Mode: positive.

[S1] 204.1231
187.0967; 66 = C9H15O4+,
173.0811; 8 = C8H13O4+,
169.1222; 3,
169.0860; 34 = C9H13O3+,
160.0873; 2,
155.0704; 7 = C8H11O3+,
151.0754; 2,
144.1020; 6,
141.0911; 100 = C8H13O2+,
137.0598; 91 = C8H9O2+,
129.0911; 3,
127.0756; 29 = C7H11O2+,
123.1171; 5,
112.0479; 5,
111.0808; 8 = C7H11O+,
111.0445; 3,
109.1017; 2,
109.0652; 31 = C7H9O+,
99.0808; 8 = C6H11O+,
93.0704; 5 = C7H9+,
85.0654; 3,
81.0705; 19 = C6H9+
Annotation: Composition C9H18NO4+; not identified further. Confidence 1.00. RT 260 s.

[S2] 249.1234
249.1237; 100 = C13H17N2O3+ precursor,
231.1473; 6,
231.1130; 40 = C13H15N2O2+,
217.0971; 13 = C12H13N2O2+,
213.1386; 1,
213.1021; 6 = C13H13N2O+,
204.1382; 1,
189.1033; 2 = C11H13N2O+,
185.1075; 16 = C12H13N2+,
175.0858; 1,
161.0970; 2 = C11H13O+,
116.0224; 1,
84.9602; 1
Annotation: Composition C13H17N2O3+; not identified further. Confidence 0.98. RT 191 s.
Structure candidates for C13H16N2O3 [M+H]+, most likely first: CC(NCCc1c[nH]c2ccc(O)cc12)C(=O)O 0.06; Cc1cc2nc3n(c2cc1C)CC(O)C(O)C3O 0.06; O=C(O)C(Cc1c[nH]c2ccccc12)NCCO (in silico) 0.05; none of these 0.83

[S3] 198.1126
198.1123; 62 = C10H16NO3+ precursor,
181.0859; 8 = C10H13O3+,
181.0510; 4,
180.1382; 5,
180.1008; 13,
170.1170; 3,
166.0864; 100 = C9H12NO2+,
166.0591; 5,
156.1013; 2,
156.0647; 2,
149.0594; 4,
148.0754; 10 = C9H10NO+,
139.0748; 3,
138.0914; 40 = C8H12NO+,
138.0545; 6 = C7H8NO2+,
124.0760; 77 = C7H10NO+,
123.0807; 7 = C8H11O+,
121.0651; 11 = C8H9O+,
120.0812; 14 = C8H10N+,
110.0972; 7 = C7H12N+,
110.0607; 6 = C6H8NO+,
107.0860; 3,
96.0810; 3,
95.0859; 8 = C7H11+,
93.0703; 4,
91.0547; 4 = C7H7+
Annotation: Composition C10H16NO3+; not identified further. Confidence 1.00. RT 257 s.

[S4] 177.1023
177.1023; 100 = C10H13N2O+ precursor,
162.0793; 1,
160.0757; 6 = C10H10NO+,
159.0918; 37 = C10H11N2+,
149.0963; 1,
149.0235; 15,
146.9608; 2,
135.9453; 1,
128.9510; 2,
125.9611; 1,
101.0601; 2,
88.9688; 1
Annotation: Composition C10H13N2O+; not identified further. Confidence 0.99. RT 212 s.
Structure candidates for C10H12N2O [M+H]+, most likely first: 3-(1H-benzimidazol-2-yl)propan-1-ol, OCCCc1nc2ccccc2[nH]1 0.18; none of these 0.82

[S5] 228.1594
228.1595; 100 = C12H22NO3+ precursor,
210.1843; 12,
210.1489; 22 = C12H20NO2+,
196.1335; 1 = C11H18NO2+,
192.1749; 5,
186.9563; 2,
181.9509; 3,
178.1217; 4,
168.1022; 1,
163.9649; 1,
163.9402; 3,
161.0958; 1 = C11H13O+,
156.1021; 6 = C8H14NO2+,
154.1227; 26 = C9H16NO+,
151.0756; 1 = C9H11O2+,
150.1278; 2 = C10H16N+,
137.0962; 2 = C9H13O+,
136.1121; 28 = C9H14N+,
133.1011; 13 = C10H13+,
128.9502; 1,
128.0707; 2 = C6H10NO2+,
123.9453; 1,
119.0857; 15 = C9H11+,
111.0807; 1 = C7H11O+,
109.0653; 1,
108.0814; 1 = C7H10N+,
105.9350; 1,
105.0703; 3 = C8H9+,
102.0553; 3 = C4H8NO2+,
97.0650; 1,
95.0860; 1 = C7H11+,
94.0656; 3 = C6H8N+,
93.0704; 4 = C7H9+,
91.0546; 3 = C7H7+,
82.0655; 2 = C5H8N+,
81.0703; 1 = C6H9+
Annotation: Likely formula C12H21NO3 ([M+H]+, ion C12H22NO3+). Confidence 0.93. RT 178 s.

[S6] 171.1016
171.1018; 8 = C9H15O3+ precursor,
153.0910; 24 = C9H13O2+,
148.0186; 4,
147.9899; 3,
139.0387; 2,
135.0807; 3,
130.0077; 3,
125.0964; 86 = C8H13O+,
124.9744; 5,
111.0809; 100 = C7H11O+,
111.0446; 6 = C6H7O2+,
107.0860; 38 = C8H11+,
106.9637; 8,
97.0654; 7 = C6H9O+,
97.0287; 3,
97.0082; 2,
95.0496; 2,
93.0705; 32 = C7H9+,
91.0548; 2,
89.0716; 30,
88.9531; 22,
83.0862; 52 = C6H11+,
83.0496; 3,
81.0705; 3,
79.0547; 3
Annotation: Composition C9H15O3+; not identified further. Confidence 1.00. RT 252 s.

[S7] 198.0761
198.0758; 65 = C9H12NO4+ precursor,
181.0859; 6,
180.1023; 4,
174.9855; 4,
170.0813; 100 = C8H12NO3+,
166.0986; 2,
166.0863; 13,
163.0750; 3,
152.0707; 13 = C8H10NO2+,
144.9660; 5,
142.0867; 4 = C7H12NO2+,
138.0918; 8,
127.0757; 5 = C7H11O2+,
126.9556; 5,
124.0760; 68 = C7H10NO+,
121.0653; 3,
112.0764; 2,
110.0971; 2,
109.0653; 3,
98.0966; 6 = C6H12N+,
96.0810; 4,
94.0744; 2,
93.0704; 3,
84.0452; 3,
83.0500; 3,
81.0707; 6 = C6H9+,
79.0547; 2
Annotation: Composition C9H12NO4+; not identified further. Confidence 1.00. RT 211 s.

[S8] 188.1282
171.1017; 28 = C9H15O3+,
153.0911; 59 = C9H13O2+,
145.0760; 2,
142.0947; 3,
138.0632; 3,
129.0910; 4 = C7H13O2+,
125.0963; 88 = C8H13O+,
111.0808; 100 = C7H11O+,
110.0687; 3,
107.0860; 14 = C8H11+,
97.0653; 5 = C6H9O+,
93.0705; 14 = C7H9+,
83.0862; 38 = C6H11+,
79.0549; 2
Annotation: Composition C9H18NO3+; not identified further. Class: Lactones. Confidence 1.00. RT 251 s.

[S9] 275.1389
275.1401; 100 = C15H19N2O3+ precursor,
258.1137; 6 = C15H16NO3+,
257.1294; 8 = C15H17N2O2+,
247.1441; 12 = C14H19N2O2+,
243.1118; 11,
232.1343; 8 = C14H18NO2+,
230.1175; 32 = C14H16NO2+,
212.1076; 5 = C14H14NO+,
210.9504; 3,
204.1394; 11 = C13H18NO+,
202.1234; 10 = C13H16NO+,
190.1240; 4 = C12H16NO+,
188.1078; 15 = C12H14NO+,
187.1128; 5 = C13H15O+,
176.1082; 4 = C11H14NO+,
169.1017; 3 = C13H13+,
165.0908; 3 = C10H13O2+,
165.0549; 3 = C9H9O3+,
161.0970; 9 = C11H13O+,
159.1174; 7 = C12H15+,
150.0554; 4 = C8H8NO2+,
136.0761; 4 = C8H10NO+,
135.0816; 3 = C9H11O+,
133.1015; 6 = C10H13+,
131.0854; 3 = C10H11+,
126.0921; 6 = C7H12NO+,
124.0757; 4 = C7H10NO+,
122.0603; 17 = C7H8NO+,
109.1021; 3 = C8H13+,
109.0654; 4 = C7H9O+,
105.0705; 3 = C8H9+,
99.0448; 6 = C5H7O2+,
95.0861; 3 = C7H11+,
91.0549; 3 = C7H7+,
83.0499; 3 = C5H7O+,
82.0662; 3 = C5H8N+
Annotation: Composition C15H19N2O3+; not identified further. Confidence 1.00. RT 256 s.

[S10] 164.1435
164.1433; 100 = C11H18N+ precursor,
136.1120; 23 = C9H14N+,
135.1043; 82 = C9H13N+•,
134.0965; 2,
120.0810; 18 = C8H10N+
Annotation: Likely formula C11H17N ([M+H]+, ion C11H18N+). Class: Benzene and substituted derivatives. Confidence 0.97. RT 232 s.
Structure candidates for C11H17N [M+H]+, most likely first: N,N-diethyl-3-methylaniline, CCN(CC)c1cccc(C)c1 0.48; N,N-diethyl-4-methylaniline, CCN(CC)c1ccc(C)cc1 0.04; none of these 0.48

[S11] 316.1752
299.1495; 52 = C15H23O6+,
299.1113; 13,
281.1387; 54 = C15H21O5+,
267.1234; 43 = C14H19O5+,
263.1281; 63 = C15H19O4+,
249.1122; 73 = C14H17O4+,
245.1175; 17 = C15H17O3+,
239.0911; 11 = C12H15O5+,
235.1329; 21 = C14H19O3+,
231.1018; 100 = C14H15O3+,
221.1177; 30 = C13H17O3+,
217.1229; 18 = C14H17O2+,
213.0912; 56 = C14H13O2+,
207.1020; 14 = C12H15O3+,
203.1067; 88 = C13H15O2+,
193.0865; 13,
189.0912; 29 = C12H13O2+,
185.0962; 73 = C13H13O+,
175.1120; 15 = C12H15O+,
175.0757; 13,
171.0803; 33 = C12H11O+,
167.0857; 20 = C13H11+,
167.0704; 14 = C9H11O3+,
165.0916; 13 = C10H13O2+,
161.0961; 16 = C11H13O+,
157.1017; 13 = C12H13+,
151.0753; 13 = C9H11O2+,
147.0807; 16 = C10H11O+,
143.0856; 31 = C11H11+,
129.0702; 11 = C10H9+,
119.0856; 14 = C9H11+,
113.0602; 11 = C6H9O2+,
105.0704; 14 = C8H9+,
99.0447; 21 = C5H7O2+,
95.0496; 17 = C6H7O+,
83.0498; 17 = C5H7O+
Annotation: Likely formula C15H22O6 ([M+NH4]+, ion C15H26NO6+). Confidence 0.97. RT 257 s.

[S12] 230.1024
198.0762; 100 = C9H12NO4+,
170.0812; 47 = C8H12NO3+,
152.0709; 5 = C8H10NO2+,
124.0759; 14 = C7H10NO+
Annotation: Likely formula C10H15NO5 ([M+H]+, ion C10H16NO5+). Confidence 0.95. RT 210 s.

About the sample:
Source given for the study: environmental samples
Instrument: Q Exactive
Preparation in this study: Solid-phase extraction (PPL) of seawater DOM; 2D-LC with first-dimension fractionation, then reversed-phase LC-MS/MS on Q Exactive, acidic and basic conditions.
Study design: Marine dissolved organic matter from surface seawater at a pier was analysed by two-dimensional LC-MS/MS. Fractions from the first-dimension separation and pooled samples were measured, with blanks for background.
This injection: setting: surface seawater, pier; material: seawater dissolved organic matter; method: acidic mobile phase
Data set: 2D-DOM I
Accession: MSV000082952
